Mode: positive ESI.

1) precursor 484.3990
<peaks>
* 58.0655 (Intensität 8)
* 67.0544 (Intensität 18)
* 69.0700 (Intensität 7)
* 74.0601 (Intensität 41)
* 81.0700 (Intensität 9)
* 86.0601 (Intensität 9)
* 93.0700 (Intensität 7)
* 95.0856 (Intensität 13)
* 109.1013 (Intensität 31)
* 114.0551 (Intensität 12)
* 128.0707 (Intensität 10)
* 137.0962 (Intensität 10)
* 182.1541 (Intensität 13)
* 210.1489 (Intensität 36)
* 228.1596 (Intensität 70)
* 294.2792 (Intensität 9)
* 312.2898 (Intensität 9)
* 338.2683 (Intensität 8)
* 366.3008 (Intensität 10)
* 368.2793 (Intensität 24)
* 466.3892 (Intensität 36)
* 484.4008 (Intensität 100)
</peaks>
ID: Ion C28H54NO5+, likely [M+H]+ of C28H53NO5; structure open. (p = 0.83). It comes off at 9.2 min.
Assigned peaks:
58.0655: C3H8N+
67.0544: C5H7+
69.0700: C5H9+
74.0601: C3H8NO+
81.0700: C6H9+
86.0601: C4H8NO+
93.0700: C7H9+
95.0856: C7H11+
109.1013: C8H13+
114.0551: C5H8NO2+
128.0707: C6H10NO2+
137.0962: C9H13O+
182.1541: C11H20NO+
210.1489: C12H20NO2+
228.1596: C12H22NO3+
294.2792: C19H36NO+ (C9H18O4 lost)
312.2898: C19H38NO2+ (C9H16O3 lost)
338.2683: C20H36NO3+ (C8H18O2 lost)
366.3008: C22H40NO3+ (C6H14O2 lost)
368.2793: C21H38NO4+ (C7H16O lost)
466.3892: C28H52NO4+ (H2O lost)
484.4008: precursor

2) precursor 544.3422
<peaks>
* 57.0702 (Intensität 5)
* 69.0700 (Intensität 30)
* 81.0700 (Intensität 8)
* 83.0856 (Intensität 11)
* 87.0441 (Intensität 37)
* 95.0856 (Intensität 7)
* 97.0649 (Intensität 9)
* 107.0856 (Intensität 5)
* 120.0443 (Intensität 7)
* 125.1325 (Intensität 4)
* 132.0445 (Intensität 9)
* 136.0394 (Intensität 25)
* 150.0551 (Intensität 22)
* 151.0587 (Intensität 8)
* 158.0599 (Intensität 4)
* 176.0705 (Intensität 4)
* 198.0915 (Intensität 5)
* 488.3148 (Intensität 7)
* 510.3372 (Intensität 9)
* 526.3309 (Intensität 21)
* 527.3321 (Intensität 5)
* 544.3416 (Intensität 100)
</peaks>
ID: Level 4: C35H46NO4+. It comes off at 9.3 min.
Assigned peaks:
57.0702: C4H9+
69.0700: C5H9+
81.0700: C6H9+
83.0856: C6H11+
87.0441: C4H7O2+
95.0856: C7H11+
97.0649: C6H9O+
107.0856: C8H11+
120.0443: C7H6NO+
125.1325: C9H17+
132.0445: C8H6NO+
136.0394: C7H6NO2+
150.0551: C8H8NO2+
158.0599: C10H8NO+
176.0705: C10H10NO2+
198.0915: C13H12NO+
488.3148: C32H42NO3+ (C3H4O lost)
526.3309: C35H44NO3+ (H2O lost)
544.3416: precursor

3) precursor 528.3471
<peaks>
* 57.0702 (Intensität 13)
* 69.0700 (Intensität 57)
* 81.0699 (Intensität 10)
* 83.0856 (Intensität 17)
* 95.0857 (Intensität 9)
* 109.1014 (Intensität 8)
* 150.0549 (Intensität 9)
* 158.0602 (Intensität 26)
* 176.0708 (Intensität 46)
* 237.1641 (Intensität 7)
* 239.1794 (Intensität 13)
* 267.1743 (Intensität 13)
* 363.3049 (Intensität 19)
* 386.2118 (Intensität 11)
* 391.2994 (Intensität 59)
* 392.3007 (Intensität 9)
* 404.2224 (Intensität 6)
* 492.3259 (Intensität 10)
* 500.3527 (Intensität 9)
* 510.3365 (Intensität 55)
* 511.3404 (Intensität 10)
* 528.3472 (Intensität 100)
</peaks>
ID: Formula only (level 4): ion C35H46NO3+; adduct uncertain. It comes off at 9.4 min.
Assigned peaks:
57.0702: C4H9+
69.0700: C5H9+
81.0699: C6H9+
83.0856: C6H11+
95.0857: C7H11+
109.1014: C8H13+
150.0549: C8H8NO2+
158.0602: C10H8NO+
176.0708: C10H10NO2+
237.1641: C18H21+
239.1794: C18H23+
267.1743: C19H23O+
363.3049: C27H39+ (C8H7NO3 lost)
386.2118: C26H28NO2+ (C9H18O lost)
391.2994: C28H39O+ (C7H7NO2 lost)
404.2224: C26H30NO3+ (C9H16 lost)
492.3259: C35H42NO+ (2 H2O lost)
500.3527: C34H46NO2+ (CO lost)
510.3365: C35H44NO2+ (H2O lost)
528.3472: precursor

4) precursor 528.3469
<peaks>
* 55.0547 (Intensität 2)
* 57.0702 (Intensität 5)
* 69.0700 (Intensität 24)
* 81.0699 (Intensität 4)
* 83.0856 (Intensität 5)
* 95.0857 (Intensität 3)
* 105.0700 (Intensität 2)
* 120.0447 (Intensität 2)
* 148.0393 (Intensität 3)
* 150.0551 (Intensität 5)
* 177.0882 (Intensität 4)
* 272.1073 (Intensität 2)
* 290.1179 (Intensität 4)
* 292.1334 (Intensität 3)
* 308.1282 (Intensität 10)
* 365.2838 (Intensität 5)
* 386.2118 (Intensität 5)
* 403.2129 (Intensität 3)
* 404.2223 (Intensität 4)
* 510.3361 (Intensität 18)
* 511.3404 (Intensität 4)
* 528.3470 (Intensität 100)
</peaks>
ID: Formula only (level 4): ion C35H46NO3+; adduct uncertain. It comes off at 9.8 min.
Assigned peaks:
55.0547: C4H7+
57.0702: C4H9+
69.0700: C5H9+
81.0699: C6H9+
83.0856: C6H11+
95.0857: C7H11+
105.0700: C8H9+
120.0447: C7H6NO+
148.0393: C8H6NO2+
150.0551: C8H8NO2+
272.1073: C19H14NO+
290.1179: C19H16NO2+
292.1334: C19H18NO2+
308.1282: C19H18NO3+
365.2838: C26H37O+ (C9H9NO2 lost)
386.2118: C26H28NO2+ (C9H18O lost)
404.2223: C26H30NO3+ (C9H16 lost)
510.3361: C35H44NO2+ (H2O lost)
528.3470: precursor

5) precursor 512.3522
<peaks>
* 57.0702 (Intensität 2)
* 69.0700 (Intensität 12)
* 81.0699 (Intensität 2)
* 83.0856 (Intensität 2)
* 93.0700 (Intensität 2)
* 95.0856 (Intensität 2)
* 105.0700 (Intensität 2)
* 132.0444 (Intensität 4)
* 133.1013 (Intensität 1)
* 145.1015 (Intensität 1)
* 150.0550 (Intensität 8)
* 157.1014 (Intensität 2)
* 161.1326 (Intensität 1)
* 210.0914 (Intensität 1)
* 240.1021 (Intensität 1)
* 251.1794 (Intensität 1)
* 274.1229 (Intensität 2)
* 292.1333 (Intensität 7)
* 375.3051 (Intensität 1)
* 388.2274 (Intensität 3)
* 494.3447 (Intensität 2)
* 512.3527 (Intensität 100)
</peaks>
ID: Best ion formula, uncertain: C35H46NO2+. (p = 0.59). It comes off at 10.2 min.
Assigned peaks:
57.0702: C4H9+
69.0700: C5H9+
81.0699: C6H9+
83.0856: C6H11+
93.0700: C7H9+
95.0856: C7H11+
105.0700: C8H9+
132.0444: C8H6NO+
145.1015: C11H13+
150.0550: C8H8NO2+
157.1014: C12H13+
161.1326: C12H17+
210.0914: C14H12NO+
240.1021: C15H14NO2+
251.1794: C19H23+
274.1229: C19H16NO+
292.1333: C19H18NO2+
375.3051: C28H39+ (C7H7NO2 lost)
388.2274: C26H30NO2+ (C9H16 lost)
512.3527: precursor

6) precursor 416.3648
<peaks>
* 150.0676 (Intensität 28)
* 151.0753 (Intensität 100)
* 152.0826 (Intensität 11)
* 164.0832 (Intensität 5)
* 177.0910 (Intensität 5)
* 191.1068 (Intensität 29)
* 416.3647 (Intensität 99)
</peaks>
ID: Not annotated. It comes off at 10.3 min.

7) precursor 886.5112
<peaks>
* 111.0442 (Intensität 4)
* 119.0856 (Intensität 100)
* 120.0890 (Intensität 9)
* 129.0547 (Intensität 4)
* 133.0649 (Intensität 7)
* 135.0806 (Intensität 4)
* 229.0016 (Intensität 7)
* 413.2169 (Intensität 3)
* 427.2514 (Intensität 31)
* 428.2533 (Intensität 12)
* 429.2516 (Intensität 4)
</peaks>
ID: No confident match or formula. It comes off at 10.4 min.

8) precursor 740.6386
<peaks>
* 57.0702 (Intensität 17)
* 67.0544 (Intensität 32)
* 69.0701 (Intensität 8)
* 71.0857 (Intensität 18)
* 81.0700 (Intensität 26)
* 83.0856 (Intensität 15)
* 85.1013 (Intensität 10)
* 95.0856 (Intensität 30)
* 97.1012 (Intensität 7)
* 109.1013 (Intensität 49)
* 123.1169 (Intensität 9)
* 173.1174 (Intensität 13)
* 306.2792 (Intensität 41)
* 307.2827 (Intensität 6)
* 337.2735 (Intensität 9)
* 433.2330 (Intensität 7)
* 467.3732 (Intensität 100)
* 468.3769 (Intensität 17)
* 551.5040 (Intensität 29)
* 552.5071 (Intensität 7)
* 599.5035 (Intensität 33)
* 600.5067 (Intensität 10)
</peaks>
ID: Composition C44H86NO7+; not identified further. Likely class: Glycerolipids. (p = 0.97). It comes off at 12.0 min.
Assigned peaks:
57.0702: C4H9+
67.0544: C5H7+
69.0701: C5H9+
71.0857: C5H11+
81.0700: C6H9+
83.0856: C6H11+
85.1013: C6H13+
95.0856: C7H11+
97.1012: C7H13+
109.1013: C8H13+
173.1174: C9H17O3+
306.2792: C20H36NO+
337.2735: C21H37O3+
467.3732: C28H51O5+
551.5040: C35H67O4+ (C9H19NO3 lost)

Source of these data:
Organism or sample type: Alternaria
Instrument: Q Exactive
Extract: ethyl acetate
Method: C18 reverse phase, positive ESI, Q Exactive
Material: fungal culture extract
Time: 3 weeks
Study: Chemical and Genetic Fungal Diversity
